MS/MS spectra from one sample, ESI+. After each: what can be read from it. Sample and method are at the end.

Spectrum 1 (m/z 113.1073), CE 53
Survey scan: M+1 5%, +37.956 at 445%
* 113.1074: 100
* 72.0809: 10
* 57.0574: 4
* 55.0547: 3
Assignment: The ion is C6H13N2+. Confidence 1.00. Retention time: 6.2 min.
Annotated peaks: 55.0547 C4H7+; 72.0809 C4H10N+; 113.1074 precursor

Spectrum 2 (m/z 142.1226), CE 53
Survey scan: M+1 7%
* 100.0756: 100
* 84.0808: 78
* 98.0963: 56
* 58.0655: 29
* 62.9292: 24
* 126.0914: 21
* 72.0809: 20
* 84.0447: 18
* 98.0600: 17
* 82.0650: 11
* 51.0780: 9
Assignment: The ion is C8H16NO+. Confidence 1.00. Retention time: 7.2 min.
Annotated peaks: 58.0655 C3H8N+; 72.0809 C4H10N+; 82.0650 C5H8N+; 84.0447 C4H6NO+; 84.0808 C5H10N+; 98.0600 C5H8NO+; 98.0963 C6H12N+; 100.0756 C5H10NO+; 126.0914 C7H12NO+

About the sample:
MS platform: Thermo Q Exactive Orbitrap
Preparation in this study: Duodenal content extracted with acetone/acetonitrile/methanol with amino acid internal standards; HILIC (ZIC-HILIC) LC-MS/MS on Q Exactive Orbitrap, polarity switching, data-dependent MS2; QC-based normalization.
This injection: run type: pooled QC; chromatography: HILIC; Merck SeQuant ZIC-HILIC (150 x 2.1 mm, 5 µm); sample source: Quality Control; material: Duodenum; treatment group: Quality Control
Study: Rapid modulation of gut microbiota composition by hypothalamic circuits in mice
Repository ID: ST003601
